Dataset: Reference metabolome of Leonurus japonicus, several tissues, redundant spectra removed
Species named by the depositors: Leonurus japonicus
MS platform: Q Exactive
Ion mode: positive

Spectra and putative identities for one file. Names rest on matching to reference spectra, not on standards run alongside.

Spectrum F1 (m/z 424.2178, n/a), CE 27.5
{141.1273, 100}[C9H17O+] {159.1381, 16}[C9H19O2+] {71.0499, 10}[C4H7O+] {71.0862, 10}[C5H11+] {99.0809, 9}[C6H11O+] {85.0290, 7}[C4H5O2+] {127.0393, 5}[C6H7O3+] {81.0342, 4}[C5H5O+] {87.0082, 4}[C3H3O3+] {142.1309, 4} {81.0706, 4} {97.0290, 4} {69.0344, 2} {109.0289, 2}
C18H34NO10+; most likely C18H30O10 as [M+NH4]+. No structure assigned. Confidence 0.92.

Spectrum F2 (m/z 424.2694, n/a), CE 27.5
{315.1953, 100}[C20H27O3+] {95.0497, 63}[C6H7O+] {375.2162, 35}[C22H31O5+ (loss of CH7NO)] {81.0341, 30}[C5H5O+] {283.1685, 26} {193.1587, 25}[C13H21O+] {333.2057, 25}[C20H29O4+ (loss of C3H9NO2)] {339.2305, 17} {67.0550, 13}[C5H7+] {121.1015, 13}[C9H13+] {147.1167, 13}[C11H15+] {424.2643, 11} {297.1844, 11}[C20H25O2+] {175.1483, 10}[C13H19+]
C23H38NO6+; most likely C23H34O6 as [M+NH4]+. No structure assigned. Confidence 0.96.

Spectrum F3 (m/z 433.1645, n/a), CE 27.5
{83.0498, 100}[C5H7O+] {55.0551, 17}[C4H7+] {355.1325, 16}[C24H19O3+ (loss of C2H6O3)] {415.1536, 12}[C26H23O5+ (loss of H2O)] {433.1637, 11}[C26H25O6+ precursor] {98.9846, 10} {383.1271, 9}[C25H19O4+ (loss of CH6O2)] {335.2580, 8} {225.0907, 7}[C15H13O2+] {67.0550, 5}[C5H7+] {81.0706, 5}[C6H9+] {261.2213, 5} {93.0704, 4}[C7H9+] {95.0861, 4}[C7H11+]
Best ion formula, uncertain: C26H25O6+. Confidence 0.63.

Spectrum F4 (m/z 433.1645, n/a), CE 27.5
{355.1327, 100}[C24H19O3+ (loss of C2H6O3)] {415.1540, 74}[C26H23O5+ (loss of H2O)] {433.1637, 60}[C26H25O6+ precursor] {383.1277, 56}[C25H19O4+ (loss of CH6O2)] {225.0907, 36}[C15H13O2+] {212.0830, 23}[C14H12O2+•] {373.1410, 17} {312.1140, 16}[C22H16O2+•] {307.0957, 16} {135.0442, 15}[C8H7O2+] {327.1374, 11}[C23H19O2+] {145.0645, 11}[C10H9O+] {401.1365, 11} {199.0750, 10}[C13H11O2+]
Composition C26H25O6+; not identified further. Confidence 0.98.

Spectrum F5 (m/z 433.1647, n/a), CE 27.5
{355.1325, 100}[C24H19O3+ (loss of C2H6O3)] {415.1538, 68}[C26H23O5+ (loss of H2O)] {433.1638, 56}[C26H25O6+ precursor] {383.1274, 55}[C25H19O4+ (loss of CH6O2)] {225.0909, 38}[C15H13O2+] {212.0830, 23}[C14H12O2+•] {135.0442, 21}[C8H7O2+] {373.1431, 17}[C24H21O4+ (loss of C2H4O2)] {312.1142, 15}[C22H16O2+•] {327.1381, 13}[C23H19O2+] {145.0648, 12}[C10H9O+] {356.1379, 12} {213.0902, 12} {307.0964, 11}[C19H15O4+]
Composition C26H25O6+; not identified further. Confidence 0.98.

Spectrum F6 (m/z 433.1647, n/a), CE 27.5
{355.1325, 100}[C24H19O3+ (loss of C2H6O3)] {415.1536, 67}[C26H23O5+ (loss of H2O)] {383.1273, 59}[C25H19O4+ (loss of CH6O2)] {433.1639, 49}[C26H25O6+ precursor] {225.0909, 38}[C15H13O2+] {212.0830, 22}[C14H12O2+•] {135.0439, 21}[C8H7O2+] {312.1144, 16}[C22H16O2+•] {373.1396, 15} {356.1367, 14} {307.0962, 13}[C19H15O4+] {401.1381, 13}[C25H21O5+ (loss of CH4O)] {213.0910, 12}[C14H13O2+] {327.1378, 12}[C23H19O2+]
Composition C26H25O6+; not identified further. Confidence 0.98.

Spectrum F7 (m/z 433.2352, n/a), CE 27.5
{98.9846, 100}[H4O4P+] {335.2578, 97}[C21H35O3+ (loss of H3PO4)] {81.0705, 76}[C6H9+] {67.0550, 62}[C5H7+] {95.0860, 60}[C7H11+] {261.2212, 57}[C18H29O+] {93.0704, 51}[C7H9+] {79.0549, 44}[C6H7+] {107.0859, 34}[C8H11+] {121.1013, 26}[C9H13+] {109.1014, 25}[C8H13+] {91.0548, 20}[C7H7+] {135.1167, 19}[C10H15+] {105.0703, 19}[C8H9+]
C21H38O7P+; most likely C21H37O7P as [M+H]+. No structure assigned. Confidence 0.92.

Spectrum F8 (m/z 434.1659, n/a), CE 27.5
{133.0648, 100}[C9H9O+] {105.0702, 37}[C8H9+] {123.0806, 33}[C8H11O+] {151.0754, 26}[C9H11O2+] {120.0811, 5} {85.0291, 5}[C4H5O2+] {181.0495, 5}[C9H9O4+] {79.0548, 5}[C6H7+] {97.0289, 5}[C5H5O2+] {91.0546, 4}[C7H7+] {69.0342, 3} {127.0390, 3} {70.0662, 3} {81.0341, 3}
C18H28NO11+; most likely C18H24O11 as [M+NH4]+. No structure assigned. Confidence 0.79.

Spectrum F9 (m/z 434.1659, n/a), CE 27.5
{85.0290, 100}[C4H5O2+] {151.0753, 71}[C9H11O2+] {127.0390, 50}[C6H7O3+] {277.1070, 40}[C15H17O5+] {105.0186, 38}[C3H5O4+] {193.0860, 37}[C11H13O3+] {87.0083, 36}[C3H3O3+] {69.0343, 32}[C4H5O+] {109.0287, 29}[C6H5O2+] {97.0289, 28}[C5H5O2+] {81.0341, 28}[C5H5O+] {145.0494, 27}[C6H9O4+] {259.0964, 27}[C15H15O4+] {91.0548, 21}[C7H7+]
C18H28NO11+; most likely C18H24O11 as [M+NH4]+. No structure assigned. Confidence 1.00.
Structure candidates for C18H24O11 [M+NH4]+, most likely first: COc1cc(CCOC2OC(COC(=O)CC(=O)O)C(O)C(O)C2O)ccc1O (in silico): 0.09 | COc1ccc(CCOC2OC(COC(=O)CC(=O)O)C(O)C(O)C2O)cc1O (in silico): 0.03 | not listed: 0.88

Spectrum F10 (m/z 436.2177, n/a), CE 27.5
{93.0704, 100}[C7H9+] {107.0858, 93}[C8H11+] {135.1168, 61}[C10H15+] {91.0548, 29}[C7H7+] {95.0859, 24}[C7H11+] {85.0291, 23}[C4H5O2+] {97.0288, 23}[C5H5O2+] {69.0343, 20}[C4H5O+] {127.0394, 19}[C6H7O3+] {79.0549, 19}[C6H7+] {87.0084, 15} {81.0706, 15}[C6H9+] {105.0184, 14} {95.0498, 12}[C6H7O+]
Level 3: related to the [M+NH4]+ ion of 2-[(2E)-4-hydroxy-3,7-dimethylocta-2,6-dienoxy]-6-(hydroxymethyl)oxane-3,4,5-triol, CC(C)=CCC(O)C(C)=CCOC1OC(CO)C(O)C(O)C1O, with +C3H2O3 (+86.0004 Da). Ion C19H34NO10+, neutral C19H30O10. The formula is firmer than the structure.

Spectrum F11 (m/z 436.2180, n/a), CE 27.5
{107.0858, 100}[C8H11+] {93.0703, 92}[C7H9+] {135.1168, 76}[C10H15+] {85.0290, 47}[C4H5O2+] {127.0390, 40}[C6H7O3+] {105.0185, 27} {91.0546, 26}[C7H7+] {97.0289, 24}[C5H5O2+] {109.0287, 21}[C6H5O2+] {81.0341, 21}[C5H5O+] {145.0492, 20}[C6H9O4+] {69.0342, 19}[C4H5O+] {87.0082, 19} {97.0653, 17}[C6H9O+]
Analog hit: 2-[(2E)-4-hydroxy-3,7-dimethylocta-2,6-dienoxy]-6-(hydroxymethyl)oxane-3,4,5-triol | CC(C)=CCC(O)C(C)=CCOC1OC(CO)C(O)C(O)C1O | [M+NH4]+ | delta +86.0004 | +C3H2O3. Formula C19H30O10, [M+NH4]+. Probably a malonyl group added; the site is not known. The scaffold is a hypothesis.

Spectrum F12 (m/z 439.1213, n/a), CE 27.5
{439.1206, 100}[C18H24NaO11+ precursor] {289.0526, 62}[C9H14NaO9+] {395.1305, 9} {245.0627, 6}[C8H14NaO7+] {271.0422, 6}[C9H12NaO8+] {317.0471, 4} {203.0529, 3}[C6H12NaO6+] {70.0658, 2} {227.0529, 2} {290.0567, 2} {123.0806, 2} {194.1543, 2} {421.2718, 2} {81.0706, 1}
C18H24NaO11+; most likely C18H24O11 as [M+Na]+. No structure assigned. Confidence 0.99.

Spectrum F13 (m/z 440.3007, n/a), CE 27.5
{105.0702, 100}[C8H9+] {119.0857, 85}[C9H11+] {145.1008, 83}[C11H13+] {95.0860, 83}[C7H11+] {215.1791, 82}[C16H23+] {93.0702, 77}[C7H9+] {107.0859, 73}[C8H11+] {267.2102, 69} {81.0705, 64}[C6H9+] {159.1170, 62}[C12H15+] {147.1169, 59}[C11H15+] {133.1010, 56}[C10H13+] {109.1013, 55}[C8H13+] {67.0549, 52}[C5H7+]
C24H42NO6+; most likely C24H38O6 as [M+NH4]+. No structure assigned. Confidence 0.99.

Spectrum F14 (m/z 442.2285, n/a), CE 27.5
{57.0344, 100}[C3H5O+] {113.0964, 65}[C7H13O+] {131.1067, 29}[C7H15O2+] {97.0289, 28}[C5H5O2+] {73.0292, 24}[C3H5O2+] {85.0291, 21}[C4H5O2+] {115.0393, 16}[C5H7O3+] {69.0343, 15}[C4H5O+] {145.0496, 7}[C6H9O4+] {127.0390, 6}[C6H7O3+] {133.0497, 5}[C5H9O4+] {61.0291, 4} {70.0658, 3} {223.0595, 3}
C18H36NO11+; most likely C18H32O11 as [M+NH4]+. No structure assigned. Class: Fatty Acyls. Confidence 0.97.
Structure candidates for C18H32O11 [M+NH4]+, most likely first: CCC(=O)CCC(C)OC1OC(COC2OCC(O)C(O)C2O)C(O)C(O)C1O (in silico): 0.12 | not listed: 0.88

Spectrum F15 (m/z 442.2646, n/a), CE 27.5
{85.0290, 100}[C4H5O2+] {145.0495, 50}[C6H9O4+] {97.0289, 50}[C5H5O2+] {73.0291, 46}[C3H5O2+] {69.0343, 35}[C4H5O+] {115.0392, 31}[C5H7O3+] {127.0391, 30}[C6H7O3+] {163.0601, 29}[C6H11O5+] {57.0343, 24}[C3H5O+] {109.0286, 10}[C6H5O2+] {61.0293, 9}[C2H5O2+] {133.0496, 9}[C5H9O4+] {99.0446, 5}[C5H7O2+] {81.0343, 5}[C5H5O+]
C19H36O10, seen as [M+NH4]+. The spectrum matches 2-octoxy-6-[[(2S,3R,4S,5R)-3,4,5-trihydroxyoxan-2-yl]oxymethyl]oxane-3,4,5-triol, CCCCCCCCOC1OC(COC2OCC(O)C(O)C2O)C(O)C(O)C1O (MSI level 2). A positional isomer or stereoisomer could give the same spectrum.

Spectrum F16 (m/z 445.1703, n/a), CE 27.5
{197.1171, 100}[C11H17O3+] {107.0858, 40}[C8H11+] {133.1012, 18}[C10H13+] {179.1066, 16}[C11H15O2+] {85.0289, 7}[C4H5O2+] {161.0959, 6}[C11H13O+] {91.0577, 5} {86.0968, 5} {359.0281, 5} {135.1167, 5}[C10H15+] {127.0389, 5}[C6H7O3+] {109.0286, 5}[C6H5O2+] {73.0474, 5} {69.0342, 4}[C4H5O+]
C20H29O11+; most likely C20H28O11 as [M+H]+. No structure assigned. Confidence 0.98.
Structure candidates for C20H28O11 [M+H]+, most likely first: CC1(C)CC(OC2OC(COC(=O)CC(=O)O)C(O)C(O)C2O)CC2(C)OC(=O)C=C12 (in silico): 0.11 | not listed: 0.89

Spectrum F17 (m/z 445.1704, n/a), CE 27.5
{197.1172, 100}[C11H17O3+] {179.1066, 30}[C11H15O2+] {135.1169, 17}[C10H15+] {133.1012, 16}[C10H13+] {107.0859, 16}[C8H11+] {85.0291, 11}[C4H5O2+] {161.0963, 9}[C11H13O+] {127.0392, 7}[C6H7O3+] {93.0704, 6}[C7H9+] {109.0288, 6}[C6H5O2+] {69.0344, 5}[C4H5O+] {86.0971, 4} {105.0186, 4} {359.0280, 4}
C20H29O11+; most likely C20H28O11 as [M+H]+. No structure assigned. Confidence 0.99.
Structure candidates for C20H28O11 [M+H]+, most likely first: CC1(C)CC(OC2OC(COC(=O)CC(=O)O)C(O)C(O)C2O)CC2(C)OC(=O)C=C12 (in silico): 0.11 | not listed: 0.89

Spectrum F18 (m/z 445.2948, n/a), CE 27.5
{445.2949, 100}[C27H41O5+ precursor] {105.0703, 54}[C8H9+] {119.0857, 54}[C9H11+] {91.0547, 53}[C7H7+] {67.0550, 41}[C5H7+] {131.0856, 40}[C10H11+] {81.0705, 39}[C6H9+] {79.0549, 37}[C6H7+] {93.0704, 33}[C7H9+] {117.0701, 25}[C9H9+] {95.0860, 24}[C7H11+] {389.2684, 23}[C24H37O4+ (loss of C3H4O)] {107.0859, 22}[C8H11+] {371.2578, 22}[C24H35O3+ (loss of C3H6O2)]
Composition C27H41O5+; not identified further. Confidence 0.99.

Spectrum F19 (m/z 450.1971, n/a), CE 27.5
{85.0290, 100}[C4H5O2+] {121.1015, 79}[C9H13+] {127.0391, 74}[C6H7O3+] {105.0186, 67}[C3H5O4+] {87.0083, 63}[C3H3O3+] {97.0288, 59}[C5H5O2+] {93.0704, 50}[C7H9+] {69.0343, 47}[C4H5O+] {109.0286, 41}[C6H5O2+] {81.0342, 41}[C5H5O+] {145.0493, 38}[C6H9O4+] {167.1066, 30}[C10H15O2+] {149.0960, 29}[C10H13O+] {288.0580, 21}
Composition C19H32NO11+; not identified further. Confidence 1.00.

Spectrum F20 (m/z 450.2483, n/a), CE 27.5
{182.0811, 100}[C9H12NO3+] {96.0448, 62}[C5H6NO+] {432.2379, 29}[C24H34NO6+ (loss of H2O)] {86.0606, 23}[C4H8NO+] {87.0446, 22}[C4H7O2+] {98.0604, 18}[C5H8NO+] {414.2270, 17}[C24H32NO5+ (loss of 2 H2O)] {263.1640, 13}[C16H23O3+] {164.0704, 12}[C9H10NO2+] {450.2484, 9}[C24H36NO7+ precursor] {136.0757, 8}[C8H10NO+] {150.0912, 8}[C9H12NO+] {68.0502, 6}[C4H6N+] {70.0658, 6}[C4H8N+]
Composition C24H36NO7+; not identified further. Confidence 1.00.

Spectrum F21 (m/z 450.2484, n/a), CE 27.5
{372.2164, 100}[C22H30NO4+ (loss of C2H6O3)] {140.0704, 60}[C7H10NO2+] {122.0602, 47}[C7H8NO+] {154.0862, 45}[C8H12NO2+] {182.0812, 41}[C9H12NO3+] {354.2059, 36}[C22H28NO3+ (loss of C2H8O4)] {432.2383, 35}[C24H34NO6+ (loss of H2O)] {227.1429, 25}[C16H19O+] {126.0550, 23}[C6H8NO2+] {390.2257, 16} {171.1168, 16}[C13H15+] {94.0656, 16}[C6H8N+] {136.0754, 14}[C8H10NO+] {67.0551, 12}[C5H7+]
C24H36NO7+; most likely C24H35NO7 as [M+H]+. No structure assigned. Confidence 0.84.

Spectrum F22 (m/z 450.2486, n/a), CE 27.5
{182.0812, 100}[C9H12NO3+] {96.0449, 73}[C5H6NO+] {263.1640, 54}[C16H23O3+] {432.2381, 41}[C24H34NO6+ (loss of H2O)] {86.0606, 34}[C4H8NO+] {87.0446, 29}[C4H7O2+] {414.2273, 20}[C24H32NO5+ (loss of 2 H2O)] {184.0734, 19}[C9H12O4+•] {450.2498, 16}[C24H36NO7+ precursor] {179.1070, 14}[C11H15O2+] {245.1537, 14}[C16H21O2+] {98.0604, 13}[C5H8NO+] {109.1015, 11}[C8H13+] {151.1119, 10}[C10H15O+]
Composition C24H36NO7+; not identified further. Confidence 1.00.

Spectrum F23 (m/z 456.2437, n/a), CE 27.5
{145.1223, 100}[C8H17O2+] {73.0291, 35}[C3H5O2+] {99.0809, 28}[C6H11O+] {127.1119, 26}[C8H15O+] {97.0289, 23}[C5H5O2+] {71.0863, 23}[C5H11+] {57.0343, 20}[C3H5O+] {85.0290, 18}[C4H5O2+] {115.0392, 16}[C5H7O3+] {69.0343, 14}[C4H5O+] {109.1015, 8}[C8H13+] {127.0393, 5}[C6H7O3+] {145.0496, 5}[C6H9O4+] {61.0292, 5}[C2H5O2+]
C19H38NO11+; most likely C19H34O11 as [M+NH4]+. No structure assigned. Class: Fatty Acyls. Confidence 0.97.
Structure candidates for C19H34O11 [M+NH4]+, most likely first: CCCCCC(=O)CCOC1OC(COC2OCC(O)(CO)C2O)C(O)C(O)C1O (in silico): 0.09 | CCCCCC(=O)CCOC1OC(CO)C(O)C(O)C1OC1OCC(O)(CO)C1O (in silico): 0.03 | not listed: 0.88

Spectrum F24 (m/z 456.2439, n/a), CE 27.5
{145.1222, 100}[C8H17O2+] {73.0291, 70}[C3H5O2+] {97.0289, 50}[C5H5O2+] {115.0393, 42}[C5H7O3+] {109.1015, 42}[C8H13+] {57.0343, 40}[C3H5O+] {85.0290, 39}[C4H5O2+] {69.0343, 29}[C4H5O+] {145.0495, 14}[C6H9O4+] {133.0495, 13}[C5H9O4+] {127.0390, 12}[C6H7O3+] {61.0293, 11}[C2H5O2+] {67.0549, 9}[C5H7+] {127.1120, 9}[C8H15O+]
C19H38NO11+; most likely C19H34O11 as [M+NH4]+. No structure assigned. Confidence 0.97.

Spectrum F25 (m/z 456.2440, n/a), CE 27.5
{145.1223, 100}[C8H17O2+] {223.1328, 100}[C13H19O3+] {97.0289, 94}[C5H5O2+] {73.0291, 86}[C3H5O2+] {85.0290, 61}[C4H5O2+] {109.1015, 60}[C8H13+] {253.1436, 58} {57.0344, 50}[C3H5O+] {115.0393, 39}[C5H7O3+] {69.0343, 37}[C4H5O+] {127.1118, 25}[C8H15O+] {127.0391, 22}[C6H7O3+] {145.0499, 20}[C6H9O4+] {211.1325, 19}[C12H19O3+]
C19H38NO11+; most likely C19H34O11 as [M+NH4]+. No structure assigned. Confidence 0.94.

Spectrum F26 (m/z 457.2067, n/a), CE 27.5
{191.1429, 100}[C13H19O+] {127.0391, 70}[C6H7O3+] {85.0290, 65}[C4H5O2+] {109.0286, 43}[C6H5O2+] {81.0341, 42}[C5H5O+] {135.0806, 36}[C9H11O+] {69.0342, 32}[C4H5O+] {159.0286, 28}[C6H7O5+] {87.0082, 27}[C3H3O3+] {457.2065, 26}[C22H33O10+ precursor] {145.0496, 26}[C6H9O4+] {123.0806, 22}[C8H11O+] {105.0188, 21}[C3H5O4+] {97.0288, 19}[C5H5O2+]
Composition C22H33O10+; not identified further. Confidence 0.97.

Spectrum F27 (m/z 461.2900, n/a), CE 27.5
{91.0547, 100}[C7H7+] {67.0550, 79}[C5H7+] {369.2426, 79}[C24H33O3+ (loss of C3H8O3)] {131.0856, 73}[C10H11+] {105.0703, 69}[C8H9+] {443.2791, 68}[C27H39O5+ (loss of H2O)] {81.0705, 68}[C6H9+] {79.0549, 67}[C6H7+] {129.0700, 63}[C10H9+] {93.0704, 62}[C7H9+] {461.2912, 57}[C27H41O6+ precursor] {351.2313, 55}[C24H31O2+] {117.0701, 52}[C9H9+] {143.0856, 52}[C11H11+]
Composition C27H41O6+; not identified further. Confidence 0.99.

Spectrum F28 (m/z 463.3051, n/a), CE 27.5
{91.0547, 100}[C7H7+] {463.3047, 95}[C27H43O6+ precursor] {105.0702, 90}[C8H9+] {67.0550, 88}[C5H7+] {445.2948, 82}[C27H41O5+ (loss of H2O)] {81.0705, 79}[C6H9+] {131.0856, 74}[C10H11+] {79.0549, 73}[C6H7+] {93.0704, 71}[C7H9+] {389.2680, 58}[C24H37O4+ (loss of C3H6O2)] {119.0857, 56}[C9H11+] {371.2578, 54}[C24H35O3+ (loss of C3H8O3)] {353.2471, 52}[C24H33O2+] {95.0860, 47}[C7H11+]
Composition C27H43O6+; not identified further. Confidence 0.93.

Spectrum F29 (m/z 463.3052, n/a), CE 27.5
{91.0548, 100}[C7H7+] {105.0702, 94}[C8H9+] {81.0705, 91}[C6H9+] {67.0550, 87}[C5H7+] {93.0704, 72}[C7H9+] {131.0857, 67}[C10H11+] {79.0549, 64}[C6H7+] {389.2685, 62}[C24H37O4+ (loss of C3H6O2)] {95.0860, 57}[C7H11+] {463.3068, 56}[C27H43O6+ precursor] {119.0857, 50}[C9H11+] {371.2574, 44}[C24H35O3+ (loss of C3H8O3)] {353.2471, 40}[C24H33O2+] {145.1011, 38}[C11H13+]
Composition C27H43O6+; not identified further. Confidence 0.93.

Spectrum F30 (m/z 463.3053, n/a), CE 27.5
{91.0548, 100}[C7H7+] {445.2945, 87}[C27H41O5+ (loss of H2O)] {105.0702, 83}[C8H9+] {67.0550, 77}[C5H7+] {81.0705, 70}[C6H9+] {93.0704, 64}[C7H9+] {131.0857, 63}[C10H11+] {79.0549, 63}[C6H7+] {371.2577, 58}[C24H35O3+ (loss of C3H8O3)] {389.2686, 57}[C24H37O4+ (loss of C3H6O2)] {95.0861, 55}[C7H11+] {463.3058, 53}[C27H43O6+ precursor] {119.0857, 46}[C9H11+] {353.2475, 45}[C24H33O2+]
Composition C27H43O6+; not identified further. Confidence 0.93.

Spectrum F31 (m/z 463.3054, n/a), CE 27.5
{445.2946, 100}[C27H41O5+ (loss of H2O)] {91.0548, 85}[C7H7+] {105.0702, 76}[C8H9+] {67.0550, 74}[C5H7+] {81.0705, 68}[C6H9+] {131.0856, 65}[C10H11+] {93.0704, 61}[C7H9+] {79.0549, 59}[C6H7+] {371.2580, 51}[C24H35O3+ (loss of C3H8O3)] {389.2692, 50}[C24H37O4+ (loss of C3H6O2)] {119.0857, 46}[C9H11+] {95.0860, 44}[C7H11+] {145.1012, 38}[C11H13+] {463.3046, 36}[C27H43O6+ precursor]
Composition C27H43O6+; not identified further. Confidence 0.93.

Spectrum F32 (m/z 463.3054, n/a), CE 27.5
{105.0703, 100}[C8H9+] {67.0551, 96}[C5H7+] {91.0548, 95}[C7H7+] {81.0705, 88}[C6H9+] {445.2947, 80}[C27H41O5+ (loss of H2O)] {131.0856, 73}[C10H11+] {79.0549, 71}[C6H7+] {93.0704, 67}[C7H9+] {389.2685, 62}[C24H37O4+ (loss of C3H6O2)] {371.2579, 61}[C24H35O3+ (loss of C3H8O3)] {353.2471, 58}[C24H33O2+] {119.0858, 58}[C9H11+] {95.0861, 55}[C7H11+] {145.1012, 47}[C11H13+]
Composition C27H43O6+; not identified further. Confidence 0.93.

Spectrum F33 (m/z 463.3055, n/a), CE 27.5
{445.2946, 100}[C27H41O5+ (loss of H2O)] {105.0703, 94}[C8H9+] {91.0548, 94}[C7H7+] {67.0551, 79}[C5H7+] {81.0705, 76}[C6H9+] {79.0549, 71}[C6H7+] {131.0857, 70}[C10H11+] {93.0704, 62}[C7H9+] {371.2577, 62}[C24H35O3+ (loss of C3H8O3)] {389.2682, 58}[C24H37O4+ (loss of C3H6O2)] {119.0857, 55}[C9H11+] {95.0861, 49}[C7H11+] {463.3071, 45}[C27H43O6+ precursor] {353.2473, 43}[C24H33O2+]
Composition C27H43O6+; not identified further. Confidence 0.93.
